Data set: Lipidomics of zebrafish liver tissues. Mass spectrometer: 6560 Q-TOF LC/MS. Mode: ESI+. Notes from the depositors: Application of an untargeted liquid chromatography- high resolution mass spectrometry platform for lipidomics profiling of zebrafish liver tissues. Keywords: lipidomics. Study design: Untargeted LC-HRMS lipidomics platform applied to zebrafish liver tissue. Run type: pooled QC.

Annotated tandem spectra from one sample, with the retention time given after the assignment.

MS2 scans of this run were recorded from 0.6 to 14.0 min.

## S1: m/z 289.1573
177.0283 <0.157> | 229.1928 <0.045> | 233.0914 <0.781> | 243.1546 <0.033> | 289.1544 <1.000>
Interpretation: C12H27NaO4P+; most likely C12H27O4P as [M+Na]+. No structure assigned. Likely class: Organic phosphoric acids and derivatives. (p = 0.98). Retention time: 3.1 min.
Peaks: 177.0283: C4H11NaO4P+; 233.0914: C8H19NaO4P+; 289.1544: C12H27NaO4P+ precursor
Possible structures for C12H27O4P [M+Na]+ (probability): Triisobutyl phosphate, CC(C)COP(=O)(OCC(C)C)OCC(C)C 0.27; Tributyl phosphate, CCCCOP(=O)(OCCCC)OCCCC 0.06; other 0.67

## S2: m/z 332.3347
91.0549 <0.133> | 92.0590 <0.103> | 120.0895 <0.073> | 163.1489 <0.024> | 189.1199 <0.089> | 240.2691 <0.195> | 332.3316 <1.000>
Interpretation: Benzyl-dimethyl-tetradecylammonium, CCCCCCCCCCCCCC[N+](C)(C)Cc1ccccc1 or a close isomer (C23H42N, [M]+). Likely class: Benzene and substituted derivatives. (p = 0.91). Retention time: 3.3 min.
Peaks: 91.0549: C7H7+; 163.1489: C12H19+; 240.2691: C16H34N+; 332.3316: C23H42N+ precursor
Possible structures for C23H42N [M]+ (probability): Benzyl-dimethyl-tetradecylammonium, CCCCCCCCCCCCCC[N+](C)(C)Cc1ccccc1 0.91; other 0.09

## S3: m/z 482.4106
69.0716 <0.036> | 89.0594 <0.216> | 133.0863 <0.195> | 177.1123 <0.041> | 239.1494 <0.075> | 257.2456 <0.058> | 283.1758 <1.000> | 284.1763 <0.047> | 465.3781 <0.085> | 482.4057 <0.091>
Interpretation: C25H56NO7+; most likely C25H52O7 as [M+NH4]+. No structure assigned. Likely class: Organooxygen compounds. (p = 0.93). Retention time: 3.6 min.
Peaks: 239.1494: C10H23O6+; 257.2456: C16H33O2+; 283.1758: C12H27O7+; 465.3781: C25H53O7+; 482.4057: C25H56NO7+ precursor
Possible structures for C25H52O7 [M+NH4]+ (probability): CCCCCCCCCCCCCOCCOCCOCCOCCOCCOCCO 0.20; CCCCCCCCCCCC(C)OCCOCCOCCOCCOCCOCCO (in silico) 0.10; other 0.70

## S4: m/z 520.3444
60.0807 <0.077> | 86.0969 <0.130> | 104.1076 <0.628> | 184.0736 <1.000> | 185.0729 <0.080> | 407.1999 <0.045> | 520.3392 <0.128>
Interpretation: [M+H]+ of LPC 18:2, C26H50NO7P (rule-based lipid annotation). Retention time: 3.4 min.
Peaks: 60.0807: C3H10N+; 86.0969: C5H12N+; 104.1076: C5H14NO+; 184.0736: C5H15NO4P+; 520.3392: C26H51NO7P+ precursor

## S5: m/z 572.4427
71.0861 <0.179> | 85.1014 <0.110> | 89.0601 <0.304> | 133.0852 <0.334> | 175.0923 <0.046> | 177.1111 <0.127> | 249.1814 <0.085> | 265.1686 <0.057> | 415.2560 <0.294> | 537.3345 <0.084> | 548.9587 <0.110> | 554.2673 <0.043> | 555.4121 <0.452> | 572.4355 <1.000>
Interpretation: C28H62NO10+; most likely C28H58O10 as [M+NH4]+. No structure assigned. Likely class: Organooxygen compounds. (p = 0.93). Retention time: 3.0 min.
Peaks: 71.0861: C5H11+; 85.1014: C6H13+; 89.0601: C4H9O2+; 133.0852: C6H13O3+; 177.1111: C8H17O4+; 265.1686: C15H23NO3+•; 415.2560: C18H39O10+; 555.4121: C28H59O10+; 572.4355: C28H62NO10+ precursor
Possible structures for C28H58O10 [M+NH4]+ (probability): CCCCCCCCCCOCCOCCOCCOCCOCCOCCOCCOCCOCCO 0.32; CC(C)CCCCCCCOCCOCCOCCOCCOCCOCCOCCOCCOCCO 0.04; other 0.64

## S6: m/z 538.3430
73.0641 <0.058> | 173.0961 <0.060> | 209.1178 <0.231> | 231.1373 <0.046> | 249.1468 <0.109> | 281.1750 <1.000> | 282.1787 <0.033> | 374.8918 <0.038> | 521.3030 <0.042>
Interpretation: C29H48NO8+; most likely C29H44O8 as [M+NH4]+. No structure assigned. Likely class: Benzene and substituted derivatives. (p = 0.95). Retention time: 2.7 min.
Peaks: 73.0641: C4H9O+; 173.0961: C12H13O+; 209.1178: C12H17O3+; 231.1373: C15H19O2+; 249.1468: C15H21O3+; 281.1750: C16H25O4+
Possible structures for C29H44O8 [M+NH4]+ (probability): COCC(C)OCC(O)COc1ccc(C(C)(C)c2ccc(OCC(O)COC(C)COC)cc2)cc1 (in silico) 0.20; other 0.80

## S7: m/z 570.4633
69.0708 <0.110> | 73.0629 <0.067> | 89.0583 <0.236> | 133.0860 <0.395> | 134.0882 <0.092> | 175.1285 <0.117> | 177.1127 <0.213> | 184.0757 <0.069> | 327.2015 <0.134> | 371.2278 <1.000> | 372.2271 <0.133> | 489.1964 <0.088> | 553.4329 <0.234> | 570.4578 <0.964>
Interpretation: C29H64NO9+; most likely C29H60O9 as [M+NH4]+. No structure assigned. (p = 0.91). Retention time: 3.6 min.
Peaks: 69.0708: C5H9+; 133.0860: C6H13O3+; 177.1127: C8H17O4+; 327.2015: C14H31O8+; 371.2278: C16H35O9+; 553.4329: C29H61O9+; 570.4578: C29H64NO9+ precursor
Possible structures for C29H60O9 [M+NH4]+ (probability): CCCCCCCCCCCC(C)OCCOCCOCCOCCOCCOCCOCCOCCO 0.23; CCCCCCCCCCCCCOCCOCCOCCOCCOCCOCCOCCOCCO 0.06; CCCCCCC(CCCCCC)OCCOCCOCCOCCOCCOCCOCCOCCO (in silico) 0.03; other 0.68

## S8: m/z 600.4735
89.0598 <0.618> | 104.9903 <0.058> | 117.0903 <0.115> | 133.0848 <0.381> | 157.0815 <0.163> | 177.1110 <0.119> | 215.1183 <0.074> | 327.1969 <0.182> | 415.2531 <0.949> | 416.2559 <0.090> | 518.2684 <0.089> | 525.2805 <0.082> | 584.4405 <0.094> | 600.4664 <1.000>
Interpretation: Polidocanol, CCCCCCCCCCCCOCCOCCOCCOCCOCCOCCOCCOCCOCCO or a close isomer (C30H62O10, [M+NH4]+). Likely class: Organooxygen compounds. (p = 0.90). Retention time: 3.3 min.
Peaks: 89.0598: C4H9O2+; 117.0903: C6H13O2+; 133.0848: C6H13O3+; 177.1110: C8H17O4+; 415.2531: C18H39O10+; 600.4664: C30H66NO10+ precursor
Possible structures for C30H62O10 [M+NH4]+ (probability): Polidocanol, CCCCCCCCCCCCOCCOCCOCCOCCOCCOCCOCCOCCOCCO 0.40; other 0.60

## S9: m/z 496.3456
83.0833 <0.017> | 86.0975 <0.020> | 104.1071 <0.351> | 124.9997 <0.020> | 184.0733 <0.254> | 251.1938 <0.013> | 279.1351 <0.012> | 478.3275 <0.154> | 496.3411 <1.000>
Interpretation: [M+H]+ of LPC 16:0, C24H50NO7P (rule-based lipid annotation). Retention time: 3.6 min.
Peaks: 104.1071: C5H14NO+; 124.9997: C2H6O4P+; 184.0733: C5H15NO4P+; 478.3275: C24H49NO6P+; 496.3411: C24H51NO7P+ precursor

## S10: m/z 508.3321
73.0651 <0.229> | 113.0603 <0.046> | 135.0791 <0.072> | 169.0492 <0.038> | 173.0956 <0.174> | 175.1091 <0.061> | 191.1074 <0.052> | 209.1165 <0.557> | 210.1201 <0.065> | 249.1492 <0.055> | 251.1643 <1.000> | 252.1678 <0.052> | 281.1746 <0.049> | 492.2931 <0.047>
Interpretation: C28H46NO7+; most likely C28H42O7 as [M+NH4]+. No structure assigned. Likely class: Benzene and substituted derivatives. (p = 0.97). Retention time: 2.9 min.
Peaks: 73.0651: C4H9O+; 113.0603: C6H9O2+; 173.0956: C12H13O+; 191.1074: C12H15O2+; 209.1165: C12H17O3+; 249.1492: C15H21O3+; 251.1643: C15H23O3+; 281.1746: C16H25O4+; 492.2931: C27H42NO7+
Possible structures for C28H42O7 [M+NH4]+ (probability): COCC(C)OCC(O)COc1ccc(C(C)(C)c2ccc(OCC(O)COC(C)C)cc2)cc1 (in silico) 0.16; other 0.84

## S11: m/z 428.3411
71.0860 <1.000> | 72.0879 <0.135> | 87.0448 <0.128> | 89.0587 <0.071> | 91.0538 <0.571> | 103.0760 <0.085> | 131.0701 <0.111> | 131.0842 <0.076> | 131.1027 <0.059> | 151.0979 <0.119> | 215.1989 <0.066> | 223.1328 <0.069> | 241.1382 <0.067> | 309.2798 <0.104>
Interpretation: Level 4: C24H46NO5+. Retention time: 3.6 min.
Peaks: 71.0860: C5H11+; 87.0448: C4H7O2+; 91.0538: C7H7+; 103.0760: C5H11O2+; 131.0701: C6H11O3+; 215.1989: C13H27O2+; 223.1328: C13H19O3+; 309.2798: C20H37O2+

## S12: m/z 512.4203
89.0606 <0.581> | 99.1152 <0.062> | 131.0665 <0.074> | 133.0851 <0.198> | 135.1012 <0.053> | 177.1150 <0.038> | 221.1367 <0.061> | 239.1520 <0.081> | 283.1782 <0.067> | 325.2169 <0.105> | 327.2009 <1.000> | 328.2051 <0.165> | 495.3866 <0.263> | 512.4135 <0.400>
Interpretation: C26H58NO8+; most likely C26H54O8 as [M+NH4]+. No structure assigned. Likely class: Organooxygen compounds. (p = 0.94). Retention time: 3.4 min.
Peaks: 89.0606: C4H9O2+; 133.0851: C6H13O3+; 135.1012: C6H15O3+; 221.1367: C10H21O5+; 327.2009: C14H31O8+; 495.3866: C26H55O8+; 512.4135: C26H58NO8+ precursor
Possible structures for C26H54O8 [M+NH4]+ (probability): Dodecylheptaglycol, CCCCCCCCCCCCOCCOCCOCCOCCOCCOCCOCCO 0.14; CCCCCCCCCCC(C)OCCOCCOCCOCCOCCOCCOCCO (in silico) 0.07; CCCCCCCC(CCCC)OCCOCCOCCOCCOCCOCCOCCO 0.06; other 0.73
